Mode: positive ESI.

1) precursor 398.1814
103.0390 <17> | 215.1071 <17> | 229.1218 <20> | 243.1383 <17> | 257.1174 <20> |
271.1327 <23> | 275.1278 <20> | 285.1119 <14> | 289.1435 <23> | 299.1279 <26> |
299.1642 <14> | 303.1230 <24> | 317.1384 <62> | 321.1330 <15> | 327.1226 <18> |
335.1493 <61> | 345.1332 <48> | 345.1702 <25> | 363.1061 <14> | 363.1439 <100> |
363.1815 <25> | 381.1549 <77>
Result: Ion C19H28NO8+, likely [M+NH4]+ of C19H24O8; structure open. Estimated probability 0.98. It comes off at 297 s.
Peak assignments: 381.1549 C19H25O8+; 363.1439 C19H23O7+; 345.1332 C19H21O6+; 335.1493 C18H23O6+; 327.1226 C19H19O5+; 321.1330 C17H21O6+; 317.1384 C18H21O5+; 303.1230 C17H19O5+; 299.1279 C18H19O4+; 289.1435 C17H21O4+; 285.1119 C17H17O4+; 275.1278 C16H19O4+; 271.1327 C17H19O3+; 257.1174 C16H17O3+; 243.1383 C16H19O2+; 229.1218 C15H17O2+; 215.1071 C14H15O2+; 103.0390 C4H7O3+

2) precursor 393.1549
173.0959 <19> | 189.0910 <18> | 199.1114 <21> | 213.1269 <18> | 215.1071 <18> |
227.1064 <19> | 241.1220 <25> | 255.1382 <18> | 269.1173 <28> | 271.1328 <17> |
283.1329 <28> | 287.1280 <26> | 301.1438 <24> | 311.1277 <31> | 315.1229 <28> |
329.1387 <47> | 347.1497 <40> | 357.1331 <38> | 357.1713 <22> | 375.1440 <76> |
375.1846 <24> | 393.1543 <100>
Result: Ion formula C20H25O8+; adduct and structure open. Estimated probability 1.00. It comes off at 297 s.
Peak assignments: 393.1543 precursor; 375.1440 C20H23O7+; 357.1331 C20H21O6+; 347.1497 C19H23O6+; 329.1387 C19H21O5+; 315.1229 C18H19O5+; 311.1277 C19H19O4+; 301.1438 C18H21O4+; 287.1280 C17H19O4+; 283.1329 C18H19O3+; 271.1328 C17H19O3+; 269.1173 C17H17O3+; 255.1382 C17H19O2+; 241.1220 C16H17O2+; 227.1064 C15H15O2+; 215.1071 C14H15O2+; 213.1269 C15H17O+; 199.1114 C14H15O+; 189.0910 C12H13O2+; 173.0959 C12H13O+

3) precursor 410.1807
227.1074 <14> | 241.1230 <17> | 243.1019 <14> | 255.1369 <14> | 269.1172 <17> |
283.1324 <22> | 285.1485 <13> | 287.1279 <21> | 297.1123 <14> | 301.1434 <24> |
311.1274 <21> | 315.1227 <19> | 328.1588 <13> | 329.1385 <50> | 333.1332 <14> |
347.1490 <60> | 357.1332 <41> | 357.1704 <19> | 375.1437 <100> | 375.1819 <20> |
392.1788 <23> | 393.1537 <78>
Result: Ion C20H28NO8+, likely [M+NH4]+ of C20H24O8; structure open. Estimated probability 0.95. It comes off at 300 s.
Peak assignments: 393.1537 C20H25O8+; 375.1437 C20H23O7+; 357.1332 C20H21O6+; 347.1490 C19H23O6+; 333.1332 C18H21O6+; 329.1385 C19H21O5+; 315.1227 C18H19O5+; 311.1274 C19H19O4+; 301.1434 C18H21O4+; 297.1123 C18H17O4+; 287.1279 C17H19O4+; 285.1485 C18H21O3+; 283.1324 C18H19O3+; 269.1172 C17H17O3+; 255.1369 C17H19O2+; 243.1019 C15H15O3+; 241.1230 C16H17O2+; 227.1074 C15H15O2+

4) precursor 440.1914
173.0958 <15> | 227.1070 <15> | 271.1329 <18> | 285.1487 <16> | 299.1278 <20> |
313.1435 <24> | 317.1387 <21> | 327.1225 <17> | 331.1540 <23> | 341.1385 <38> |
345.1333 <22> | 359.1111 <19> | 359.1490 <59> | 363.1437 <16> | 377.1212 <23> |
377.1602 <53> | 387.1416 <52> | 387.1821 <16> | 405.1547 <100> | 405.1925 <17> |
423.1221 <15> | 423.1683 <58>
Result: Ion C21H30NO9+, likely [M+NH4]+ of C21H26O9; structure open. Estimated probability 0.93. It comes off at 303 s.
Peak assignments: 405.1547 C21H25O8+; 377.1602 C20H25O7+; 363.1437 C19H23O7+; 359.1490 C20H23O6+; 345.1333 C19H21O6+; 341.1385 C20H21O5+; 331.1540 C19H23O5+; 327.1225 C19H19O5+; 317.1387 C18H21O5+; 313.1435 C19H21O4+; 299.1278 C18H19O4+; 285.1487 C18H21O3+; 271.1329 C17H19O3+; 227.1070 C15H15O2+; 173.0958 C12H13O+

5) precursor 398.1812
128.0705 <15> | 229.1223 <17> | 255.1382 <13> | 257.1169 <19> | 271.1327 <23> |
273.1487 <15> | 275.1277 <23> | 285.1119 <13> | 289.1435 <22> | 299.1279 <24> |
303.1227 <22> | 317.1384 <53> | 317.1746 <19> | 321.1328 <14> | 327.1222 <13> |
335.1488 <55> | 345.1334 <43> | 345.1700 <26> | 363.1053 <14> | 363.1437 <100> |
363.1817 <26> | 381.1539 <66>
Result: Ion formula C19H28NO8+; adduct and structure open. Estimated probability 1.00. It comes off at 303 s.
Peak assignments: 381.1539 C19H25O8+; 363.1437 C19H23O7+; 345.1334 C19H21O6+; 335.1488 C18H23O6+; 327.1222 C19H19O5+; 321.1328 C17H21O6+; 317.1384 C18H21O5+; 303.1227 C17H19O5+; 299.1279 C18H19O4+; 289.1435 C17H21O4+; 285.1119 C17H17O4+; 275.1277 C16H19O4+; 273.1487 C17H21O3+; 271.1327 C17H19O3+; 257.1169 C16H17O3+; 255.1382 C17H19O2+; 229.1223 C15H17O2+

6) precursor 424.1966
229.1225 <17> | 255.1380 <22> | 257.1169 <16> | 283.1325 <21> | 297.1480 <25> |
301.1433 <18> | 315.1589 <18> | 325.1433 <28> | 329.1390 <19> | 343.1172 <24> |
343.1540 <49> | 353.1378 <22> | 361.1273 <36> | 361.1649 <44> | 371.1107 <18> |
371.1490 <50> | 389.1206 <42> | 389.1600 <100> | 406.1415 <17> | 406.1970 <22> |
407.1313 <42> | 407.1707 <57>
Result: Ion C21H30NO8+, likely [M+NH4]+ of C21H26O8; structure open. Estimated probability 0.93. It comes off at 305 s.
Peak assignments: 407.1707 C21H27O8+; 389.1600 C21H25O7+; 371.1490 C21H23O6+; 361.1649 C20H25O6+; 361.1273 C19H21O7+; 353.1378 C21H21O5+; 343.1540 C20H23O5+; 343.1172 C19H19O6+; 329.1390 C19H21O5+; 325.1433 C20H21O4+; 315.1589 C19H23O4+; 301.1433 C18H21O4+; 297.1480 C19H21O3+; 283.1325 C18H19O3+; 257.1169 C16H17O3+; 255.1380 C17H19O2+; 229.1225 C15H17O2+

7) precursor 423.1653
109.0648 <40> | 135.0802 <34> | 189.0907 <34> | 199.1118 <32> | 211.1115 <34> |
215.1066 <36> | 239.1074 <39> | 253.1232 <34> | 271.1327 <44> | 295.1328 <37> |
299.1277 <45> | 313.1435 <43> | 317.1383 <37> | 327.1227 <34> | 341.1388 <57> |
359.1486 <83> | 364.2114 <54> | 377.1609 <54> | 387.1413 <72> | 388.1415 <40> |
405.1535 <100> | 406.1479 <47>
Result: Ion C21H27O9+, likely [M+H]+ of C21H26O9; structure open. Estimated probability 0.95. It comes off at 306 s.
Peak assignments: 405.1535 C21H25O8+; 359.1486 C20H23O6+; 341.1388 C20H21O5+; 327.1227 C19H19O5+; 317.1383 C18H21O5+; 313.1435 C19H21O4+; 299.1277 C18H19O4+; 295.1328 C19H19O3+; 271.1327 C17H19O3+; 253.1232 C17H17O2+; 239.1074 C16H15O2+; 215.1066 C14H15O2+; 211.1115 C15H15O+; 199.1118 C14H15O+; 189.0907 C12H13O2+; 135.0802 C9H11O+; 109.0648 C7H9O+

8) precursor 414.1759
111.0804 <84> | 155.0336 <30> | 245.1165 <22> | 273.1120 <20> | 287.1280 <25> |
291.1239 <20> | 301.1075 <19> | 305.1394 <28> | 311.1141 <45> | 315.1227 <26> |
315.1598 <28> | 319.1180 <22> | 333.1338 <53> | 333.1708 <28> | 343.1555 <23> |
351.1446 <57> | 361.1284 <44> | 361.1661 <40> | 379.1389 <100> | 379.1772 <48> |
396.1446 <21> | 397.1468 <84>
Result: Ion formula C19H28NO9+; adduct and structure open. Estimated probability 0.96. It comes off at 307 s.
Peak assignments: 379.1389 C19H23O8+; 361.1284 C19H21O7+; 351.1446 C18H23O7+; 333.1338 C18H21O6+; 319.1180 C17H19O6+; 315.1227 C18H19O5+; 311.1141 C18H17NO4+•; 301.1075 C17H17O5+; 287.1280 C17H19O4+; 273.1120 C16H17O4+; 245.1165 C15H17O3+; 155.0336 C7H7O4+; 111.0804 C7H11O+

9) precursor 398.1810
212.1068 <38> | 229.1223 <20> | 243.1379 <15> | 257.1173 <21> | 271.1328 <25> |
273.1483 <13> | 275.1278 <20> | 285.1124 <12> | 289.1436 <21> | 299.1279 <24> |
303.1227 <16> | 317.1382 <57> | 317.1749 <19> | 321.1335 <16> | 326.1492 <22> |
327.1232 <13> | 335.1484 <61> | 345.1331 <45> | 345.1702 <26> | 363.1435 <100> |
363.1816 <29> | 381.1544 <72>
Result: Ion formula C19H28NO8+; adduct and structure open. Estimated probability 1.00. It comes off at 309 s.
Peak assignments: 381.1544 C19H25O8+; 363.1435 C19H23O7+; 345.1331 C19H21O6+; 335.1484 C18H23O6+; 327.1232 C19H19O5+; 321.1335 C17H21O6+; 317.1382 C18H21O5+; 303.1227 C17H19O5+; 299.1279 C18H19O4+; 289.1436 C17H21O4+; 285.1124 C17H17O4+; 275.1278 C16H19O4+; 273.1483 C17H21O3+; 271.1328 C17H19O3+; 257.1173 C16H17O3+; 243.1379 C16H19O2+; 229.1223 C15H17O2+; 212.1068 C14H14NO+

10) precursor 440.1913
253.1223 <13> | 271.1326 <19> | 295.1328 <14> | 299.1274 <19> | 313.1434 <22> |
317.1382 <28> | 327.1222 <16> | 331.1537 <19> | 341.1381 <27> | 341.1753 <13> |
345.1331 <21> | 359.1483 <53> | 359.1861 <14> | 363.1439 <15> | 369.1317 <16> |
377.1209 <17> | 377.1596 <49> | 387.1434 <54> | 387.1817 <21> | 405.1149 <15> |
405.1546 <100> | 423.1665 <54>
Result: Ion C21H30NO9+, likely [M+NH4]+ of C21H26O9; structure open. Estimated probability 0.96. It comes off at 310 s.
Peak assignments: 405.1546 C21H25O8+; 387.1434 C21H23O7+; 377.1596 C20H25O7+; 363.1439 C19H23O7+; 359.1483 C20H23O6+; 345.1331 C19H21O6+; 341.1381 C20H21O5+; 331.1537 C19H23O5+; 327.1222 C19H19O5+; 317.1382 C18H21O5+; 313.1434 C19H21O4+; 299.1274 C18H19O4+; 295.1328 C19H19O3+; 271.1326 C17H19O3+

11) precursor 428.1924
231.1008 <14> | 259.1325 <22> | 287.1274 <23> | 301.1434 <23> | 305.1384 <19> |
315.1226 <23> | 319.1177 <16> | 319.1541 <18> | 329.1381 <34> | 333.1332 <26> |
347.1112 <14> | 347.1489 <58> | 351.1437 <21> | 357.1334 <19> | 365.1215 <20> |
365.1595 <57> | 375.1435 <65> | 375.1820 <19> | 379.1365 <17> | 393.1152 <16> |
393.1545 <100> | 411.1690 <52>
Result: Ion C20H30NO9+, likely [M+NH4]+ of C20H26O9; structure open. Estimated probability 0.95. It comes off at 311 s.
Peak assignments: 393.1545 C20H25O8+; 375.1435 C20H23O7+; 365.1595 C19H25O7+; 357.1334 C20H21O6+; 351.1437 C18H23O7+; 347.1489 C19H23O6+; 333.1332 C18H21O6+; 329.1381 C19H21O5+; 319.1541 C18H23O5+; 319.1177 C17H19O6+; 315.1226 C18H19O5+; 305.1384 C17H21O5+; 301.1434 C18H21O4+; 287.1274 C17H19O4+; 259.1325 C16H19O3+; 231.1008 C14H15O3+

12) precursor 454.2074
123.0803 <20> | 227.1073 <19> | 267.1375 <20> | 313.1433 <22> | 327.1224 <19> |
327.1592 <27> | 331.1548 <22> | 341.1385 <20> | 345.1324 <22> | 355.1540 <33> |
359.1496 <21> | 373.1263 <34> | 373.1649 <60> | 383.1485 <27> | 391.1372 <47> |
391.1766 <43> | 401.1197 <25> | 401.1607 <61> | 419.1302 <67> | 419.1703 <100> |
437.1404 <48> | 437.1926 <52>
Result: Ion C22H32NO9+, likely [M+NH4]+ of C22H28O9; structure open. Estimated probability 0.94. It comes off at 312 s.
Peak assignments: 419.1703 C22H27O8+; 383.1485 C22H23O6+; 373.1649 C21H25O6+; 359.1496 C20H23O6+; 355.1540 C21H23O5+; 345.1324 C19H21O6+; 341.1385 C20H21O5+; 331.1548 C19H23O5+; 327.1592 C20H23O4+; 327.1224 C19H19O5+; 313.1433 C19H21O4+; 227.1073 C15H15O2+; 123.0803 C8H11O+

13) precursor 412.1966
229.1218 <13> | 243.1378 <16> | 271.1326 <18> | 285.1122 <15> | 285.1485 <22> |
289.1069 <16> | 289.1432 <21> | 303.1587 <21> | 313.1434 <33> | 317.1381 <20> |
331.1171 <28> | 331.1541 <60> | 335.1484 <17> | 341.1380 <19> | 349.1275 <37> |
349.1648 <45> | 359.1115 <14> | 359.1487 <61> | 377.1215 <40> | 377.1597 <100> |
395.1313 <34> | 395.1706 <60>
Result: Ion C20H30NO8+, likely [M+NH4]+ of C20H26O8; structure open. Estimated probability 0.98. It comes off at 312 s.
Peak assignments: 395.1706 C20H27O8+; 377.1597 C20H25O7+; 359.1487 C20H23O6+; 349.1648 C19H25O6+; 349.1275 C18H21O7+; 341.1380 C20H21O5+; 335.1484 C18H23O6+; 331.1541 C19H23O5+; 331.1171 C18H19O6+; 317.1381 C18H21O5+; 313.1434 C19H21O4+; 303.1587 C18H23O4+; 289.1432 C17H21O4+; 285.1485 C18H21O3+; 285.1122 C17H17O4+; 271.1326 C17H19O3+; 243.1378 C16H19O2+; 229.1218 C15H17O2+

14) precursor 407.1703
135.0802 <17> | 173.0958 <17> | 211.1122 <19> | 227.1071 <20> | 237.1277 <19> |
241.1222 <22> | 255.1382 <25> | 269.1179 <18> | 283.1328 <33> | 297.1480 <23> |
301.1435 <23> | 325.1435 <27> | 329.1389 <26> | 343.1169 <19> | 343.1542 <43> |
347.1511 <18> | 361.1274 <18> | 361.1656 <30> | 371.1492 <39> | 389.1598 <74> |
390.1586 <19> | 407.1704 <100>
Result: Ion C21H27O8+, likely [M+H]+ of C21H26O8; structure open. Estimated probability 0.92. It comes off at 314 s.
Peak assignments: 407.1704 precursor; 389.1598 C21H25O7+; 371.1492 C21H23O6+; 361.1274 C19H21O7+; 343.1542 C20H23O5+; 343.1169 C19H19O6+; 329.1389 C19H21O5+; 325.1435 C20H21O4+; 301.1435 C18H21O4+; 297.1480 C19H21O3+; 283.1328 C18H19O3+; 269.1179 C17H17O3+; 255.1382 C17H19O2+; 241.1222 C16H17O2+; 237.1277 C17H17O+; 227.1071 C15H15O2+; 211.1122 C15H15O+; 173.0958 C12H13O+; 135.0802 C9H11O+

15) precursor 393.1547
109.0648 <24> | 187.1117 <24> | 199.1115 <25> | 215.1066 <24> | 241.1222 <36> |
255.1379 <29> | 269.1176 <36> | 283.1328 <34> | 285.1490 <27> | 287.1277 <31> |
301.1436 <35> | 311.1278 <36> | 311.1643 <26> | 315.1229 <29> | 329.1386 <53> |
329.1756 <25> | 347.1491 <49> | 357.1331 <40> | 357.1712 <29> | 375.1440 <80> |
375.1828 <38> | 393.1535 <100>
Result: Ion formula C20H25O8+; adduct and structure open. Estimated probability 1.00. It comes off at 316 s.
Peak assignments: 393.1535 precursor; 375.1440 C20H23O7+; 357.1331 C20H21O6+; 347.1491 C19H23O6+; 329.1386 C19H21O5+; 315.1229 C18H19O5+; 311.1278 C19H19O4+; 301.1436 C18H21O4+; 287.1277 C17H19O4+; 285.1490 C18H21O3+; 283.1328 C18H19O3+; 269.1176 C17H17O3+; 255.1379 C17H19O2+; 241.1222 C16H17O2+; 215.1066 C14H15O2+; 199.1115 C14H15O+; 187.1117 C13H15O+; 109.0648 C7H9O+

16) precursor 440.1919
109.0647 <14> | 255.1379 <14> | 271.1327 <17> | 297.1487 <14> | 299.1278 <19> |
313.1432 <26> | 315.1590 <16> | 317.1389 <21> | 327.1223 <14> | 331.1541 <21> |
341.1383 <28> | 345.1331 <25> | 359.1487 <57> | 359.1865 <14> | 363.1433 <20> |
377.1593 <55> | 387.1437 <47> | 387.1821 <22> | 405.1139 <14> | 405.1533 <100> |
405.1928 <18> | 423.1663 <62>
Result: Ion C21H30NO9+, likely [M+NH4]+ of C21H26O9; structure open. Estimated probability 0.96. It comes off at 316 s.
Peak assignments: 405.1533 C21H25O8+; 387.1437 C21H23O7+; 377.1593 C20H25O7+; 363.1433 C19H23O7+; 359.1487 C20H23O6+; 345.1331 C19H21O6+; 341.1383 C20H21O5+; 331.1541 C19H23O5+; 327.1223 C19H19O5+; 317.1389 C18H21O5+; 315.1590 C19H23O4+; 313.1432 C19H21O4+; 299.1278 C18H19O4+; 297.1487 C19H21O3+; 271.1327 C17H19O3+; 255.1379 C17H19O2+; 109.0647 C7H9O+

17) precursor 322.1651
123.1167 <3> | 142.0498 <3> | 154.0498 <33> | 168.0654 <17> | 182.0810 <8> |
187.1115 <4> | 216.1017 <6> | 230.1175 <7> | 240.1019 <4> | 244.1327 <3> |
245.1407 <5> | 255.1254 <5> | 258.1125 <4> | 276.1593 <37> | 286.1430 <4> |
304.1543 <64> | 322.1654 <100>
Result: Ion C17H24NO5+, likely [M+H]+ of C17H23NO5; structure open. Estimated probability 0.98. It comes off at 317 s.
Peak assignments: 322.1654 precursor; 304.1543 C17H22NO4+; 286.1430 C17H20NO3+; 276.1593 C16H22NO3+; 258.1125 C15H16NO3+; 244.1327 C15H18NO2+; 240.1019 C15H14NO2+; 230.1175 C14H16NO2+; 216.1017 C13H14NO2+; 187.1115 C13H15O+; 182.0810 C9H12NO3+; 168.0654 C8H10NO3+; 154.0498 C7H8NO3+; 142.0498 C6H8NO3+; 123.1167 C9H15+

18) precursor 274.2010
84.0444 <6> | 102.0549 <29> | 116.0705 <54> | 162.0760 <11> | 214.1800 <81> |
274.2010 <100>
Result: Ion C14H28NO4+, likely [M+H]+ of C14H27NO4; structure open. Estimated probability 0.99. It comes off at 319 s.
Structure candidates for C14H27NO4 [M+H]+, most likely first: 0.36 3-[2-carboxyethyl(octyl)amino]propanoic acid, CCCCCCCCN(CCC(=O)O)CCC(=O)O; 0.18 3-[2-carboxyethyl(2-ethylhexyl)amino]propanoic acid, CCCCC(CC)CN(CCC(=O)O)CCC(=O)O; 0.46 other
Peak assignments: 274.2010 precursor; 214.1800 C12H24NO2+; 162.0760 C6H12NO4+; 116.0705 C5H10NO2+; 102.0549 C4H8NO2+; 84.0444 C4H6NO+

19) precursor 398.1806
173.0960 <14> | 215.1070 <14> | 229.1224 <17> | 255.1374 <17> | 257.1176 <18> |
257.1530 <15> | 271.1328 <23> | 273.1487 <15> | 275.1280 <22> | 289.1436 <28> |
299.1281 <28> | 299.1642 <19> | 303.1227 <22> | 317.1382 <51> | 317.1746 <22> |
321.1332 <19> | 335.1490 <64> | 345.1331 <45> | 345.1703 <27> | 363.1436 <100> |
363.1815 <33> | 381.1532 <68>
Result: Ion C19H28NO8+, likely [M+NH4]+ of C19H24O8; structure open. Estimated probability 0.97. It comes off at 321 s.
Peak assignments: 381.1532 C19H25O8+; 363.1436 C19H23O7+; 345.1331 C19H21O6+; 335.1490 C18H23O6+; 321.1332 C17H21O6+; 317.1382 C18H21O5+; 303.1227 C17H19O5+; 299.1281 C18H19O4+; 289.1436 C17H21O4+; 275.1280 C16H19O4+; 273.1487 C17H21O3+; 271.1328 C17H19O3+; 257.1530 C17H21O2+; 257.1176 C16H17O3+; 255.1374 C17H19O2+; 229.1224 C15H17O2+; 215.1070 C14H15O2+; 173.0960 C12H13O+

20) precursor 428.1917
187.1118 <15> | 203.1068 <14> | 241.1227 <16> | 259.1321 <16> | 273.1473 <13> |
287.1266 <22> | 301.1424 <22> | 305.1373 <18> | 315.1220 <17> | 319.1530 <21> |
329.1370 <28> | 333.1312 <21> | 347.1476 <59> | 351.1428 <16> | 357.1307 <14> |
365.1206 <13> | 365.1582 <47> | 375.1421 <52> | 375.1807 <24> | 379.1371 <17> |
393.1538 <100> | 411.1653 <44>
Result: Ion C20H30NO9+, likely [M+NH4]+ of C20H26O9; structure open. Estimated probability 0.95. It comes off at 324 s.
Peak assignments: 411.1653 C20H27O9+; 393.1538 C20H25O8+; 365.1582 C19H25O7+; 351.1428 C18H23O7+; 319.1530 C18H23O5+; 315.1220 C18H19O5+; 305.1373 C17H21O5+; 301.1424 C18H21O4+; 259.1321 C16H19O3+; 203.1068 C13H15O2+; 187.1118 C13H15O+

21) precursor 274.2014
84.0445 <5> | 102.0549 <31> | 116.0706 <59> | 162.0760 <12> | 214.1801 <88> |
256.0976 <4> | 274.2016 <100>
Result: Ion C14H28NO4+, likely [M+H]+ of C14H27NO4; structure open. Estimated probability 0.98. It comes off at 325 s.
Structure candidates for C14H27NO4 [M+H]+, most likely first: 0.36 3-[2-carboxyethyl(octyl)amino]propanoic acid, CCCCCCCCN(CCC(=O)O)CCC(=O)O; 0.18 3-[2-carboxyethyl(2-ethylhexyl)amino]propanoic acid, CCCCC(CC)CN(CCC(=O)O)CCC(=O)O; 0.46 other
Peak assignments: 274.2016 precursor; 214.1801 C12H24NO2+; 162.0760 C6H12NO4+; 116.0706 C5H10NO2+; 102.0549 C4H8NO2+; 84.0445 C4H6NO+

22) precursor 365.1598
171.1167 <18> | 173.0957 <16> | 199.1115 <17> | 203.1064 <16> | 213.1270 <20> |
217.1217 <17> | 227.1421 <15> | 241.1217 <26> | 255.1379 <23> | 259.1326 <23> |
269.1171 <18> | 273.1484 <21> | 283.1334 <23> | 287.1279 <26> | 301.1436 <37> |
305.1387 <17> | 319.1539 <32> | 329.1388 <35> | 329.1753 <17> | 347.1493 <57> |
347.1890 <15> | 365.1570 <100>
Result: No annotation. It comes off at 326 s.

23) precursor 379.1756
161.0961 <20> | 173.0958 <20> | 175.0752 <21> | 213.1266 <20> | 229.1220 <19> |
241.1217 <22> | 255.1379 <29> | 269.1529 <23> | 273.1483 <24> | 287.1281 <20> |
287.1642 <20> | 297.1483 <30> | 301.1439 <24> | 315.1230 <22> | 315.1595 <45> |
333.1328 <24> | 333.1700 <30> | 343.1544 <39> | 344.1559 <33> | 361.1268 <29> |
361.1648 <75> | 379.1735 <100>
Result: Ion C20H27O7+, likely [M+H]+ of C20H26O7; structure open. Estimated probability 0.95. It comes off at 328 s.
Peak assignments: 379.1735 precursor; 361.1648 C20H25O6+; 343.1544 C20H23O5+; 333.1700 C19H25O5+; 333.1328 C18H21O6+; 315.1595 C19H23O4+; 315.1230 C18H19O5+; 301.1439 C18H21O4+; 297.1483 C19H21O3+; 287.1642 C18H23O3+; 287.1281 C17H19O4+; 273.1483 C17H21O3+; 269.1529 C18H21O2+; 255.1379 C17H19O2+; 241.1217 C16H17O2+; 229.1220 C15H17O2+; 213.1266 C15H17O+; 175.0752 C11H11O2+; 173.0958 C12H13O+; 161.0961 C11H13O+

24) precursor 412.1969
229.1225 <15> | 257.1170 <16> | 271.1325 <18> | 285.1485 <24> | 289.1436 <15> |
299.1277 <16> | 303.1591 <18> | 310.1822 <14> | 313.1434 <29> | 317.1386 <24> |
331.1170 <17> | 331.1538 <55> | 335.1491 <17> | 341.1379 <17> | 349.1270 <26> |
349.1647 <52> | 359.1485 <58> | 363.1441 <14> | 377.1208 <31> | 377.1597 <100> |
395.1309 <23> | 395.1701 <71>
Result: Ion C20H30NO8+, likely [M+NH4]+ of C20H26O8; structure open. Estimated probability 0.96. It comes off at 328 s.
Peak assignments: 395.1701 C20H27O8+; 377.1597 C20H25O7+; 363.1441 C19H23O7+; 359.1485 C20H23O6+; 349.1647 C19H25O6+; 349.1270 C18H21O7+; 341.1379 C20H21O5+; 335.1491 C18H23O6+; 331.1538 C19H23O5+; 331.1170 C18H19O6+; 317.1386 C18H21O5+; 313.1434 C19H21O4+; 303.1591 C18H23O4+; 299.1277 C18H19O4+; 289.1436 C17H21O4+; 285.1485 C18H21O3+; 271.1325 C17H19O3+; 229.1225 C15H17O2+

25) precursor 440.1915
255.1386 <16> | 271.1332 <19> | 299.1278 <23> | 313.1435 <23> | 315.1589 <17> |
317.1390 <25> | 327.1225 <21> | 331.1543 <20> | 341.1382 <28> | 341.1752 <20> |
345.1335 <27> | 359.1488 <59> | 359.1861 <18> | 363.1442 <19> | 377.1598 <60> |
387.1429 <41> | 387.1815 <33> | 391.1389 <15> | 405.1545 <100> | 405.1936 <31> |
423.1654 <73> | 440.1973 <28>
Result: Ion C21H30NO9+, likely [M+NH4]+ of C21H26O9; structure open. Estimated probability 0.97. It comes off at 329 s.
Peak assignments: 423.1654 C21H27O9+; 405.1545 C21H25O8+; 391.1389 C20H23O8+; 387.1429 C21H23O7+; 377.1598 C20H25O7+; 363.1442 C19H23O7+; 359.1488 C20H23O6+; 345.1335 C19H21O6+; 341.1382 C20H21O5+; 331.1543 C19H23O5+; 327.1225 C19H19O5+; 317.1390 C18H21O5+; 315.1589 C19H23O4+; 313.1435 C19H21O4+; 299.1278 C18H19O4+; 271.1332 C17H19O3+; 255.1386 C17H19O2+

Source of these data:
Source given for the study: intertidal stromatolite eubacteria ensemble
MS platform: Q Exactive
Sample metadata: site: S1; material: pool water (dissolved organic matter); setting: stromatolite barrage pool; method: C18 reverse phase, positive ESI, Q Exactive
Data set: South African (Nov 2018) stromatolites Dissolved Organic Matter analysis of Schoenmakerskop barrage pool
